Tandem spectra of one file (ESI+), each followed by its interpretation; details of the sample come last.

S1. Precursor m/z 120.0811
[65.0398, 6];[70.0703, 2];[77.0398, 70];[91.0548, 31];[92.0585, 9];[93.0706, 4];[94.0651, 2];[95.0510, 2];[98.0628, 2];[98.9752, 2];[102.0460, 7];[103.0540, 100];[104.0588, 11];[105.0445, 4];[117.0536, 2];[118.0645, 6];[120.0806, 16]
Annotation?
Composition C8H10N+; not identified further. Elutes at 32 s.
Fragment ions: 120.0806: C8H10N+ precursor; 103.0540: C8H7+ (NH3 lost); 93.0706: C7H9+ (HCN lost); 91.0548: C7H7+ (CH3N lost)

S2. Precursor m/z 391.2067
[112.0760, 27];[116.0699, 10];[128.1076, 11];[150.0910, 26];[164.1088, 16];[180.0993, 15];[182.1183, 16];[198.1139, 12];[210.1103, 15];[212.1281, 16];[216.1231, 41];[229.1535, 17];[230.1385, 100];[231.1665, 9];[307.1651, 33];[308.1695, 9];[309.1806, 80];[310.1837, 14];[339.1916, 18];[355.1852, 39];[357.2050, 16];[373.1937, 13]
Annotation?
Likely formula C17H30N2O8 ([M+H]+, ion C17H31N2O8+). Elutes at 98 s.
Fragment ions: 355.1852: C17H27N2O6+ (2 H2O lost); 309.1806: C16H25N2O4+ (CH6O4 lost); 307.1651: C16H23N2O4+ (CH8O4 lost); 230.1385: C11H20NO4+ (C6H11NO4 lost); 229.1535: C11H21N2O3+ (C6H10O5 lost); 216.1231: C10H18NO4+ (C7H13NO4 lost); 212.1281: C11H18NO3+ (C6H13NO5 lost); 198.1139: C13H14N2+•; 150.0910: C9H12NO+; 128.1076: C7H14NO+; 116.0699: C5H10NO2+; 112.0760: C6H10NO+
Chance of each structure for C17H30N2O8 [M+H]+: 12% CC(C)CC(NCC(=O)C(O)C(O)C(O)CO)C(=O)N1CCCC1C(=O)O (in silico); 4% CCC(C)C(NCC(=O)C(O)C(O)C(O)CO)C(=O)N1CCCC1C(=O)O (in silico); 84% none of these

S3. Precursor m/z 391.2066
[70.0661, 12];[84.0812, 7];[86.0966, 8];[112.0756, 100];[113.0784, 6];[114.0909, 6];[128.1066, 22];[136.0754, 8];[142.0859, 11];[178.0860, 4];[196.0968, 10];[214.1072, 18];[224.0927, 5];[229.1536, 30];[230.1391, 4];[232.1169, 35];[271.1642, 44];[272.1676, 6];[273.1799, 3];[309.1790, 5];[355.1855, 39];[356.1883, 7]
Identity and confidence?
Likely formula C17H30N2O8 ([M+H]+, ion C17H31N2O8+). Elutes at 139 s.
Fragment ions: 355.1855: C17H27N2O6+ (2 H2O lost); 309.1790: C16H25N2O4+ (CH6O4 lost); 271.1642: C13H23N2O4+ (C4H8O4 lost); 232.1169: C10H18NO5+ (C7H13NO3 lost); 230.1391: C11H20NO4+ (C6H11NO4 lost); 229.1536: C11H21N2O3+ (C6H10O5 lost); 214.1072: C10H16NO4+ (C7H15NO4 lost); 196.0968: C10H14NO3+ (C7H17NO5 lost); 178.0860: C10H12NO2+; 142.0859: C7H12NO2+; 136.0754: C8H10NO+; 128.1066: C7H14NO+; 114.0909: C6H12NO+; 112.0756: C6H10NO+; 86.0966: C5H12N+; 84.0812: C5H10N+

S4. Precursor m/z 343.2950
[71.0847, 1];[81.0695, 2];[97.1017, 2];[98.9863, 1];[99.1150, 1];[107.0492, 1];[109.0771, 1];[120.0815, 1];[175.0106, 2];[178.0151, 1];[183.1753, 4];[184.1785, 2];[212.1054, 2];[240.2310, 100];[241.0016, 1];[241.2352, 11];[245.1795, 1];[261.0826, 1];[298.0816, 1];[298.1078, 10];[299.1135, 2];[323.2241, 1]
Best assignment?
Composition C19H39N2O3+; not identified further. Elutes at 304 s.
Fragment ions: 240.2310: C15H30NO+ (C4H9NO2 lost)

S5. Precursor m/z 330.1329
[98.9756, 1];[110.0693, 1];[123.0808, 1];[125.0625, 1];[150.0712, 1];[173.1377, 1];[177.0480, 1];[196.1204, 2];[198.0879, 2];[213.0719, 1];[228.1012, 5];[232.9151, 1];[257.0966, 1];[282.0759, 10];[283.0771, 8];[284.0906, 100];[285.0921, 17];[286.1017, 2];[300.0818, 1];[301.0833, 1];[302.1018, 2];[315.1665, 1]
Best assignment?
Likely formula C18H19NO5 ([M+H]+, ion C18H20NO5+). Elutes at 258 s.
Fragment ions: 284.0906: C16H14NO4+ (C2H6O lost); 282.0759: C16H12NO4+ (C2H8O lost); 228.1012: C14H14NO2+ (C4H6O3 lost)

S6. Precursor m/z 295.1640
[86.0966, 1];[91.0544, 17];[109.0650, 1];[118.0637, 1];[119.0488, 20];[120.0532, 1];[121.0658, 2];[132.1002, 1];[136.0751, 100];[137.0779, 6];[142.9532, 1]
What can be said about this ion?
[M+H]+ of C15H22N2O4: H-Tyr-Leu-OH, CC(C)CC(NC(=O)C(N)Cc1ccc(O)cc1)C(=O)O, or an isomer much like it. Elutes at 118 s.
Fragment ions: 136.0751: C8H10NO+ (C7H13NO3 lost); 119.0488: C8H7O+ (C7H16N2O3 lost); 91.0544: C7H7+
Chance of each structure for C15H22N2O4 [M+H]+: 41% H-Tyr-Leu-OH, CC(C)CC(NC(=O)C(N)Cc1ccc(O)cc1)C(=O)O; 9% H-Tyr-Ile-OH, CCC(C)C(NC(=O)C(N)Cc1ccc(O)cc1)C(=O)O; 50% none of these

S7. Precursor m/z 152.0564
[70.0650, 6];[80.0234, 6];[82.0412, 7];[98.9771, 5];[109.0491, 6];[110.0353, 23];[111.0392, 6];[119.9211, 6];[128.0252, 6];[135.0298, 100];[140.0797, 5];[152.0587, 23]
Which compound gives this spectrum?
Composition C5H6N5O+; not identified further. Elutes at 34 s.
Fragment ions: 135.0298: C5H3N4O+ (NH3 lost); 110.0353: C4H4N3O+ (CH2N2 lost); 80.0234: C3H2N3+ (C2H4N2O lost)

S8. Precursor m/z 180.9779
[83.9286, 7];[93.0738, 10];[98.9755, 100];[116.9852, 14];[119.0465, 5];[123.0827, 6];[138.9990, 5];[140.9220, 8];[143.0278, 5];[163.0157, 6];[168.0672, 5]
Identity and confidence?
Unknown. Elutes at 361 s.

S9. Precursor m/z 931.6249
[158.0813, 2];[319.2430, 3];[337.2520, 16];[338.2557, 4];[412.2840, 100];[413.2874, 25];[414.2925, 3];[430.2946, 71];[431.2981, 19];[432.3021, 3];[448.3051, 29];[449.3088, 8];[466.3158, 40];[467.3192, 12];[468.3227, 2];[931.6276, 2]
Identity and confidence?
Composition C52H87N2O12+; not identified further. Elutes at 278 s.
Fragment ions: 931.6276: C52H87N2O12+ precursor; 466.3158: C26H44NO6+; 448.3051: C26H42NO5+; 430.2946: C26H40NO4+; 412.2840: C26H38NO3+; 337.2520: C24H33O+
Chance of each structure for C26H43NO6 [2M+H]+: 30% glycocholic acid, CC(CCC(=O)NCC(=O)O)C1CCC2C3C(O)CC4CC(O)CCC4(C)C3CC(O)C12C; 70% none of these

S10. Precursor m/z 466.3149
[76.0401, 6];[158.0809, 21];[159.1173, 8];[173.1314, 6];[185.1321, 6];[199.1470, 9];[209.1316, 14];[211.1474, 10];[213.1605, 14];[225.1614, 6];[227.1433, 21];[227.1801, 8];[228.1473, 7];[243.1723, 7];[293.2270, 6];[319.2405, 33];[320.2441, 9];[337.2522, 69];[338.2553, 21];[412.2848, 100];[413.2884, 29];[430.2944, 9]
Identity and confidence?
Tentative: glycocholic acid (C26H43NO6, [M+H]+), CC(CCC(=O)NCC(=O)O)C1CCC2C3C(O)CC4CC(O)CCC4(C)C3CC(O)C12C, or a close isomer. Ambiguous: glycohyocholic acid (CC(CCC(=O)NCC(=O)O)C1CCC2C3C(O)C(O)C4CC(O)CCC4(C)C3CCC12C) fits too. Elutes at 273 s.
Fragment ions: 430.2944: C26H40NO4+ (2 H2O lost); 412.2848: C26H38NO3+ (3 H2O lost); 337.2522: C24H33O+ (C2H11NO5 lost); 319.2405: C24H31+ (C2H13NO6 lost); 227.1801: C17H23+; 227.1433: C16H19O+; 211.1474: C16H19+; 209.1316: C16H17+; 199.1470: C15H19+; 185.1321: C14H17+; 173.1314: C13H17+; 159.1173: C12H15+; 158.0809: C7H12NO3+

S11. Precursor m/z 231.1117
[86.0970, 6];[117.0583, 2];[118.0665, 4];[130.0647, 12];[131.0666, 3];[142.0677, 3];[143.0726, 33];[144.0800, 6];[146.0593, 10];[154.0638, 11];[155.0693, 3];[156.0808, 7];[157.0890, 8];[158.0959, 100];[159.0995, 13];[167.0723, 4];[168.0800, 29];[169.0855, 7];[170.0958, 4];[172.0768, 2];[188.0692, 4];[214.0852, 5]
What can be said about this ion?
Tetrahydroharman-3-carboxylic acid, C13H14N2O2, [M+H]+, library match (level 2). SMILES CC1NC(C(=O)O)Cc2c1[nH]c1ccccc21 Stereochemistry is not determined. Elutes at 141 s.
Fragment ions: 214.0852: C13H12NO2+ (NH3 lost); 188.0692: C11H10NO2+ (C2H5N lost); 170.0958: C12H12N+ (CH3NO2 lost); 168.0800: C12H10N+ (CH5NO2 lost); 158.0959: C11H12N+ (C2H3NO2 lost); 156.0808: C11H10N+ (C2H5NO2 lost); 146.0593: C9H8NO+ (C4H7NO lost); 144.0800: C10H10N+ (C3H5NO2 lost); 143.0726: C10H9N+•; 130.0647: C9H8N+ indolylmethyl (quinolinium)

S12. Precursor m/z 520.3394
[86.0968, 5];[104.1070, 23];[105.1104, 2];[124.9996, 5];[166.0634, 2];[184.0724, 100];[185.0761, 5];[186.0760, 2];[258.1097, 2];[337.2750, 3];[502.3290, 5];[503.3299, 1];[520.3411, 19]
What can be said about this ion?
[M+H]+ of LPC 18:2, C26H50NO7P (rule-based lipid annotation). Double-bond position and branching are not determined. Elutes at 378 s.
Fragment ions: 520.3411: C26H51NO7P+ precursor; 502.3290: C26H49NO6P+ (H2O lost); 184.0724: C5H15NO4P+; 124.9996: C2H6O4P+; 104.1070: C5H14NO+; 86.0968: C5H12N+

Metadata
Instrument: impact
Study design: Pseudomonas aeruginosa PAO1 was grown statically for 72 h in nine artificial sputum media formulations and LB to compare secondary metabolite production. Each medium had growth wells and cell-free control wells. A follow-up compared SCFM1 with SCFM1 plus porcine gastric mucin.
Sample: setting: static 24-well plate, 37 C; time: 72 h; run type: medium control; medium: Cordwell artificial sputum medium
Data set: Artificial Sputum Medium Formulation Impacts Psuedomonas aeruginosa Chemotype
Keywords: artificial sputum medium, ASM, Biofilm
